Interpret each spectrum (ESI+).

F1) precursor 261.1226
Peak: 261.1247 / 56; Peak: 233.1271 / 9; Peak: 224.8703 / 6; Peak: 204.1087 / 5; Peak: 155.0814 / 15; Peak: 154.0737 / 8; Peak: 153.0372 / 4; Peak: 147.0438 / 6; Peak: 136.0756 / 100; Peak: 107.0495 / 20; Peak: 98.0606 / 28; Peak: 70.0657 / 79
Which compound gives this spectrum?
Level 2: cyclo(tyrosyl-prolyl) | C14H16N2O3 | [M+H]+ | O=C1C(Cc2ccc(O)cc2)N=C(O)C2CCCN12. Class: Organic acids and derivatives > Carboxylic acids and derivatives. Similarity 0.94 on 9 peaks. tR 5.1 min.
Peak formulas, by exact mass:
70.0657 = C4H8N+ pyrrolinium (proline/pyrrolidine immonium)
98.0606 = C5H8NO+
107.0495 = C7H7O+ hydroxybenzyl
136.0756 = C8H10NO+ tyrosine immonium
147.0438 = C9H7O2+
155.0814 = C7H11N2O2+
261.1247 = precursor

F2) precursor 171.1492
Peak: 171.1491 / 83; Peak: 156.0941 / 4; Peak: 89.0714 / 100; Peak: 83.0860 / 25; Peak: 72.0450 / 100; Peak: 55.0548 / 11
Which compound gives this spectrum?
Likely formula C9H18N2O ([M+H]+, ion C9H19N2O+). Estimated probability 0.94. tR 5.2 min.
Peak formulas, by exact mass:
55.0548 = C4H7+
72.0450 = C3H6NO+ loss of C6H13N
83.0860 = C6H11+ loss of C3H8N2O
89.0714 = C3H9N2O+ loss of C6H10
171.1491 = precursor
Structure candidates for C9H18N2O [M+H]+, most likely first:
3-Cyclohexyl-1,1-dimethylurea, CN(C)C(=O)NC1CCCCC1 (0.38)
none of these (0.62)

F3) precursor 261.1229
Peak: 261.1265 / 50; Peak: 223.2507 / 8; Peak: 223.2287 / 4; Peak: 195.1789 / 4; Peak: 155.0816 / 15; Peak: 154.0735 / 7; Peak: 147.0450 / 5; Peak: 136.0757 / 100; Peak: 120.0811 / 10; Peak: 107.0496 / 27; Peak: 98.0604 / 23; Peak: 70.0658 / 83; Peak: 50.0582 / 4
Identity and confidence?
Level 2: cyclo(tyrosyl-prolyl) | C14H16N2O3 | [M+H]+ | O=C1C(Cc2ccc(O)cc2)N=C(O)C2CCCN12. Belongs to Organic acids and derivatives > Carboxylic acids and derivatives. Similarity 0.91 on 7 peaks. tR 4.8 min.
Peak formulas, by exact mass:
70.0658 = C4H8N+ pyrrolinium (proline/pyrrolidine immonium)
98.0604 = C5H8NO+
107.0496 = C7H7O+ hydroxybenzyl
136.0757 = C8H10NO+ tyrosine immonium
147.0450 = C9H7O2+
155.0816 = C7H11N2O2+
261.1265 = precursor

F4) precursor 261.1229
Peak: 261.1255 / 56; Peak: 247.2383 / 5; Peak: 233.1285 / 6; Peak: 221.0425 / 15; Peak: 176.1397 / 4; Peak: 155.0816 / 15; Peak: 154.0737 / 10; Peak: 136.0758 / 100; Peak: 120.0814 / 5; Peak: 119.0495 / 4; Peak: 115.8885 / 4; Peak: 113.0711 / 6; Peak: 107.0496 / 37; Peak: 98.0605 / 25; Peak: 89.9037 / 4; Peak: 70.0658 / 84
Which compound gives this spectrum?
C14H16N2O3, seen as [M+H]+. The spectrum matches cyclo(tyrosyl-prolyl), O=C1C(Cc2ccc(O)cc2)N=C(O)C2CCCN12 (MSI level 2). Stereochemistry is not determined. Class: Organic acids and derivatives > Carboxylic acids and derivatives. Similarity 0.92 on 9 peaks. tR 5.3 min.
Peak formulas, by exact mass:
70.0658 = C4H8N+ pyrrolinium (proline/pyrrolidine immonium)
98.0605 = C5H8NO+
107.0496 = C7H7O+ hydroxybenzyl
113.0711 = C5H9N2O+
119.0495 = C8H7O+
136.0758 = C8H10NO+ tyrosine immonium
154.0737 = C7H10N2O2+•
155.0816 = C7H11N2O2+
233.1285 = C13H17N2O2+ loss of CO
261.1255 = precursor

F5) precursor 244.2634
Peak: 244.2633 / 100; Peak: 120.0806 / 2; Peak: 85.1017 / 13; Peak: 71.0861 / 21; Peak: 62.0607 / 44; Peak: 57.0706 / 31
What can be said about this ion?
Likely formula C15H33NO ([M+H]+, ion C15H34NO+). Estimated probability 0.99. tR 5.1 min.
Peak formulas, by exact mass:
57.0706 = C4H9+
62.0607 = C2H8NO+
71.0861 = C5H11+
85.1017 = C6H13+
244.2633 = precursor
Structure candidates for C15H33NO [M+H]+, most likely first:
2-(tridecan-2-ylamino)ethanol, CCCCCCCCCCCC(C)NCCO (0.16)
none of these (0.84)

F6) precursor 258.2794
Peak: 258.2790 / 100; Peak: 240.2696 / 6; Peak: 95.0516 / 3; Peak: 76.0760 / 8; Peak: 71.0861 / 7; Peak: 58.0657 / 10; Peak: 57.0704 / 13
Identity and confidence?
Likely formula C16H35NO ([M+H]+, ion C16H36NO+). Estimated probability 0.96. tR 5.2 min.
Peak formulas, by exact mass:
57.0704 = C4H9+
58.0657 = C3H8N+
71.0861 = C5H11+
76.0760 = C3H10NO+
240.2696 = C16H34N+ loss of H2O
258.2790 = precursor

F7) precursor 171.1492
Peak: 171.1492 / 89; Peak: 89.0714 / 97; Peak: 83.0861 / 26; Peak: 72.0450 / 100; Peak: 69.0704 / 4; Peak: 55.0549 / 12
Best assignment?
Likely formula C9H18N2O ([M+H]+, ion C9H19N2O+). Estimated probability 0.90. tR 5.1 min.
Peak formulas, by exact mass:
55.0549 = C4H7+
69.0704 = C5H9+
72.0450 = C3H6NO+ loss of C6H13N
83.0861 = C6H11+ loss of C3H8N2O
89.0714 = C3H9N2O+ loss of C6H10
171.1492 = precursor
Structure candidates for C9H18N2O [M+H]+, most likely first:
3-Cyclohexyl-1,1-dimethylurea, CN(C)C(=O)NC1CCCCC1 (0.28)
none of these (0.72)

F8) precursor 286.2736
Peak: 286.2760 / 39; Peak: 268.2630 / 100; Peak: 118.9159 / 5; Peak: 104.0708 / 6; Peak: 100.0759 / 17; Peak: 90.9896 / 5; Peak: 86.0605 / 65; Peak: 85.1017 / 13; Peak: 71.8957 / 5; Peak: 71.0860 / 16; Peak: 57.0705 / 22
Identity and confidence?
Likely formula C17H35NO2 ([M+H]+, ion C17H36NO2+). Estimated probability 0.88. tR 5.2 min.
Peak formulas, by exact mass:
57.0705 = C4H9+
71.0860 = C5H11+
85.1017 = C6H13+
86.0605 = C4H8NO+
100.0759 = C5H10NO+
104.0708 = C4H10NO2+
268.2630 = C17H34NO+ loss of H2O
286.2760 = precursor

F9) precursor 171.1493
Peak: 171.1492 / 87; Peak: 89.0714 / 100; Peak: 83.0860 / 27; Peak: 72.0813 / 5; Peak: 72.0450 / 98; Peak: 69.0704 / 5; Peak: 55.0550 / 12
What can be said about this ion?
Likely formula C9H18N2O ([M+H]+, ion C9H19N2O+). Estimated probability 0.94. tR 4.8 min.
Peak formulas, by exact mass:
55.0550 = C4H7+
69.0704 = C5H9+
72.0450 = C3H6NO+ loss of C6H13N
72.0813 = C4H10N+ loss of C5H9NO
83.0860 = C6H11+ loss of C3H8N2O
89.0714 = C3H9N2O+ loss of C6H10
171.1492 = precursor
Structure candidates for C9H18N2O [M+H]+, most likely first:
3-Cyclohexyl-1,1-dimethylurea, CN(C)C(=O)NC1CCCCC1 (0.38)
none of these (0.62)

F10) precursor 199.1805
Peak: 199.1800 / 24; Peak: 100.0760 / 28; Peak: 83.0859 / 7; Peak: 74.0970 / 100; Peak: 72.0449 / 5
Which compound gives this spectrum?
Likely formula C11H22N2O ([M+H]+, ion C11H23N2O+). Class: Organic carbonic acids and derivatives. Estimated probability 0.96. tR 5.3 min.
Peak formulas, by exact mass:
72.0449 = C3H6NO+
74.0970 = C4H12N+
83.0859 = C6H11+
100.0760 = C5H10NO+ loss of C6H13N
199.1800 = precursor
Structure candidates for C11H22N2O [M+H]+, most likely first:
3-cyclohexyl-1,1-diethylurea, CCN(CC)C(=O)NC1CCCCC1 (0.20)
none of these (0.80)

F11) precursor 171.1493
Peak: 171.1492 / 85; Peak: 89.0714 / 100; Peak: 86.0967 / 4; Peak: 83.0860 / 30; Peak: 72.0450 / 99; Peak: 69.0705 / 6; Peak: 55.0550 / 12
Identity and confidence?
Likely formula C9H18N2O ([M+H]+, ion C9H19N2O+). Estimated probability 0.94. tR 4.7 min.
Peak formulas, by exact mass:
55.0550 = C4H7+
69.0705 = C5H9+
72.0450 = C3H6NO+ loss of C6H13N
83.0860 = C6H11+ loss of C3H8N2O
86.0967 = C5H12N+ loss of C4H7NO
89.0714 = C3H9N2O+ loss of C6H10
171.1492 = precursor
Structure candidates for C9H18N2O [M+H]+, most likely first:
3-Cyclohexyl-1,1-dimethylurea, CN(C)C(=O)NC1CCCCC1 (0.38)
none of these (0.62)

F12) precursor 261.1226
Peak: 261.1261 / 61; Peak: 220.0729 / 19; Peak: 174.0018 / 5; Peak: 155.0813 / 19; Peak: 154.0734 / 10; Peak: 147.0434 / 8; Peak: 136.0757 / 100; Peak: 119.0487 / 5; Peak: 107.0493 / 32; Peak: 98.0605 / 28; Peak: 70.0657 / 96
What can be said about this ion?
[M+H]+ of cyclo(tyrosyl-prolyl) (C14H16N2O3); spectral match. N12CCCC1C(O)=NC(Cc1ccc(O)cc1)C2=O Stereochemistry is not determined. Compound class: Organic acids and derivatives > Carboxylic acids and derivatives. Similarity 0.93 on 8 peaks. tR 5.2 min.
Peak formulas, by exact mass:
70.0657 = C4H8N+ pyrrolinium (proline/pyrrolidine immonium)
98.0605 = C5H8NO+
107.0493 = C7H7O+ hydroxybenzyl
119.0487 = C8H7O+
136.0757 = C8H10NO+ tyrosine immonium
147.0434 = C9H7O2+
154.0734 = C7H10N2O2+•
155.0813 = C7H11N2O2+
261.1261 = precursor

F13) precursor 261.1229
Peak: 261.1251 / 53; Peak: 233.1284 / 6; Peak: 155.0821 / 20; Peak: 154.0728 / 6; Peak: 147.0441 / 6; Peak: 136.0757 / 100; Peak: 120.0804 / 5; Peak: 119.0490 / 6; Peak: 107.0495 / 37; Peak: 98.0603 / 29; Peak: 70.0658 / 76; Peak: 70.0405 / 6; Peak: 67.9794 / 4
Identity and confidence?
Neutral formula C14H16N2O3 ([M+H]+); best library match cyclo(tyrosyl-prolyl), SMILES O=C1C(Cc2ccc(O)cc2)N=C(O)C2CCCN12. (Organic acids and derivatives / Carboxylic acids and derivatives). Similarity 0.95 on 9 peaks. tR 4.7 min.
Peak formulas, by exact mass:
70.0658 = C4H8N+ pyrrolinium (proline/pyrrolidine immonium)
98.0603 = C5H8NO+
107.0495 = C7H7O+ hydroxybenzyl
119.0490 = C8H7O+
136.0757 = C8H10NO+ tyrosine immonium
147.0441 = C9H7O2+
155.0821 = C7H11N2O2+
233.1284 = C13H17N2O2+ loss of CO
261.1251 = precursor

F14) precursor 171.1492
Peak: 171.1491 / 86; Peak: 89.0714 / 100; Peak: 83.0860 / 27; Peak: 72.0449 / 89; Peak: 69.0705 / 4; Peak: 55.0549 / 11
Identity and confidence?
Likely formula C9H18N2O ([M+H]+, ion C9H19N2O+). Estimated probability 0.94. tR 5.0 min.
Peak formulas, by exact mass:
55.0549 = C4H7+
69.0705 = C5H9+
72.0449 = C3H6NO+ loss of C6H13N
83.0860 = C6H11+ loss of C3H8N2O
89.0714 = C3H9N2O+ loss of C6H10
171.1491 = precursor
Structure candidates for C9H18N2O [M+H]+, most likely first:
3-Cyclohexyl-1,1-dimethylurea, CN(C)C(=O)NC1CCCCC1 (0.38)
none of these (0.62)

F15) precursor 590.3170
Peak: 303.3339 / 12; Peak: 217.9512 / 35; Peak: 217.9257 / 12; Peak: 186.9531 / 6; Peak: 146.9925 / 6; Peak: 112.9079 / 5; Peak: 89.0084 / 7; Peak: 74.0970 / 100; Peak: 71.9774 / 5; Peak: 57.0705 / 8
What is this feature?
Not annotated. tR 5.4 min.

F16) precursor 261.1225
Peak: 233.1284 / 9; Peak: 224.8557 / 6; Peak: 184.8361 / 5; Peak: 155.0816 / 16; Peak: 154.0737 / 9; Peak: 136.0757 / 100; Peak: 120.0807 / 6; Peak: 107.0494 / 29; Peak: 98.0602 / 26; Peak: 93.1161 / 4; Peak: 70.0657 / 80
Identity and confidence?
Neutral formula C14H16N2O3 ([M+H]+); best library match cyclo(tyrosyl-prolyl), SMILES O=C1C(Cc2ccc(O)cc2)N=C(O)C2CCCN12. Class: Carboxylic acids and derivatives. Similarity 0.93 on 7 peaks. tR 5.0 min.
Peak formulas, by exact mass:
70.0657 = C4H8N+ pyrrolinium (proline/pyrrolidine immonium)
98.0602 = C5H8NO+
107.0494 = C7H7O+ hydroxybenzyl
136.0757 = C8H10NO+ tyrosine immonium
155.0816 = C7H11N2O2+
233.1284 = C13H17N2O2+ loss of CO

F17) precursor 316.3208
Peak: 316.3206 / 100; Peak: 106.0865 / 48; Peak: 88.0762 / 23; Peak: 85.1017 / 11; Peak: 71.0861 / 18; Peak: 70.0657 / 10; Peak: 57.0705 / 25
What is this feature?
Ion formula C19H42NO2+; adduct and structure open. Estimated probability 1.00. tR 5.4 min.
Peak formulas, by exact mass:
57.0705 = C4H9+
71.0861 = C5H11+
85.1017 = C6H13+
316.3206 = precursor

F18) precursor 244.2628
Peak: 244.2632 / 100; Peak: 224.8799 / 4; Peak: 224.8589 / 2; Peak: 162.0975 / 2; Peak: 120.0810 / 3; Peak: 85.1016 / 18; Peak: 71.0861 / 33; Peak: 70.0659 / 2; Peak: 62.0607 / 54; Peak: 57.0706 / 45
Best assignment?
Likely formula C15H33NO ([M+H]+, ion C15H34NO+). Estimated probability 0.99. tR 4.9 min.
Peak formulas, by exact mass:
57.0706 = C4H9+
62.0607 = C2H8NO+
70.0659 = C4H8N+
71.0861 = C5H11+
85.1016 = C6H13+
244.2632 = precursor
Structure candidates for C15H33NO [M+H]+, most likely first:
2-(tridecan-2-ylamino)ethanol, CCCCCCCCCCCC(C)NCCO (0.16)
none of these (0.84)

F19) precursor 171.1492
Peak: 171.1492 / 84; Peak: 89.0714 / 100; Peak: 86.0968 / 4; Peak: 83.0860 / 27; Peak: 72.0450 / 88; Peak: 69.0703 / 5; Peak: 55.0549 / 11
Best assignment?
Likely formula C9H18N2O ([M+H]+, ion C9H19N2O+). Estimated probability 0.90. tR 4.9 min.
Peak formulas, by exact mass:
55.0549 = C4H7+
69.0703 = C5H9+
72.0450 = C3H6NO+ loss of C6H13N
83.0860 = C6H11+ loss of C3H8N2O
86.0968 = C5H12N+ loss of C4H7NO
89.0714 = C3H9N2O+ loss of C6H10
171.1492 = precursor
Structure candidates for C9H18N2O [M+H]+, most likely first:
3-Cyclohexyl-1,1-dimethylurea, CN(C)C(=O)NC1CCCCC1 (0.28)
none of these (0.72)

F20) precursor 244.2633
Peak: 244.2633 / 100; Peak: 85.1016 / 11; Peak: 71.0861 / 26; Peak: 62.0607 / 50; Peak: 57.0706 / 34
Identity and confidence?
Likely formula C15H33NO ([M+H]+, ion C15H34NO+). Estimated probability 0.99. tR 5.0 min.
Peak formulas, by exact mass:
57.0706 = C4H9+
62.0607 = C2H8NO+
71.0861 = C5H11+
85.1016 = C6H13+
244.2633 = precursor
Structure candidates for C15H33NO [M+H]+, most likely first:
2-(tridecan-2-ylamino)ethanol, CCCCCCCCCCCC(C)NCCO (0.16)
none of these (0.84)

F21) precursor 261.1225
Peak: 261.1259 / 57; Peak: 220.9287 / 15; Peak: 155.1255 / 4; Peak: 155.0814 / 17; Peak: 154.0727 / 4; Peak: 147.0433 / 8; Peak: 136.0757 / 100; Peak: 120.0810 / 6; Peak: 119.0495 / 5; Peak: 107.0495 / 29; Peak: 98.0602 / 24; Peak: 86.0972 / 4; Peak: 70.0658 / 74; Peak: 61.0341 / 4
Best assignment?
[M+H]+ of cyclo(tyrosyl-prolyl) (C14H16N2O3); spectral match. O=C1C(Cc2ccc(O)cc2)N=C(O)C2CCCN12. Belongs to Organic acids and derivatives / Carboxylic acids and derivatives. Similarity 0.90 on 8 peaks. tR 5.4 min.
Peak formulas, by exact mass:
70.0658 = C4H8N+ pyrrolinium (proline/pyrrolidine immonium)
98.0602 = C5H8NO+
107.0495 = C7H7O+ hydroxybenzyl
119.0495 = C8H7O+
136.0757 = C8H10NO+ tyrosine immonium
147.0433 = C9H7O2+
155.0814 = C7H11N2O2+
261.1259 = precursor

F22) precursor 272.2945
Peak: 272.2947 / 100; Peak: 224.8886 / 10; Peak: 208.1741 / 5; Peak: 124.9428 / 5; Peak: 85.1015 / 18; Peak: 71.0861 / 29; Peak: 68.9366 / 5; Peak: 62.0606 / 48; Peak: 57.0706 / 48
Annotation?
Likely formula C17H37NO ([M+H]+, ion C17H38NO+). Estimated probability 0.98. tR 5.4 min.
Peak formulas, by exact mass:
57.0706 = C4H9+
62.0606 = C2H8NO+
71.0861 = C5H11+
85.1015 = C6H13+
272.2947 = precursor
Structure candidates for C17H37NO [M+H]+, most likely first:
CCCCCCCCCCCCCC(C)NCCO (in silico) (0.12)
2-pentadecoxyethanamine, CCCCCCCCCCCCCCCOCCN (0.10)
none of these (0.78)

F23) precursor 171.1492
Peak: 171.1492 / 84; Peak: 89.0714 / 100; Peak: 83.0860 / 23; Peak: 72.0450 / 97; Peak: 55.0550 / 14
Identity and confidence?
Likely formula C9H18N2O ([M+H]+, ion C9H19N2O+). Estimated probability 0.94. tR 5.3 min.
Peak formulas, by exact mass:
55.0550 = C4H7+
72.0450 = C3H6NO+ loss of C6H13N
83.0860 = C6H11+ loss of C3H8N2O
89.0714 = C3H9N2O+ loss of C6H10
171.1492 = precursor
Structure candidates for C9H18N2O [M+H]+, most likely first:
3-Cyclohexyl-1,1-dimethylurea, CN(C)C(=O)NC1CCCCC1 (0.38)
none of these (0.62)

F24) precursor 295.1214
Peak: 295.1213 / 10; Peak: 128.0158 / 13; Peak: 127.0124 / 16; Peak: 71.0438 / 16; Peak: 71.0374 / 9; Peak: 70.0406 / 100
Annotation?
Not annotated. tR 4.9 min.

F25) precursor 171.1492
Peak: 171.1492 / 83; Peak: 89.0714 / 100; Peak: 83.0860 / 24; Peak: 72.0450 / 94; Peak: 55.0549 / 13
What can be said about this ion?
Likely formula C9H18N2O ([M+H]+, ion C9H19N2O+). Estimated probability 0.90. tR 5.0 min.
Peak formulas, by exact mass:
55.0549 = C4H7+
72.0450 = C3H6NO+ loss of C6H13N
83.0860 = C6H11+ loss of C3H8N2O
89.0714 = C3H9N2O+ loss of C6H10
171.1492 = precursor
Structure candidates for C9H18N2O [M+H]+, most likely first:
3-Cyclohexyl-1,1-dimethylurea, CN(C)C(=O)NC1CCCCC1 (0.28)
none of these (0.72)

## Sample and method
Organism or sample type: Bacillus subtilis
Mass spectrometer: Q Exactive HF
Preparation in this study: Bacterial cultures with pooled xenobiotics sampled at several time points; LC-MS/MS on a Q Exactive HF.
Method: Q Exactive HF
Time: time point 9
Title: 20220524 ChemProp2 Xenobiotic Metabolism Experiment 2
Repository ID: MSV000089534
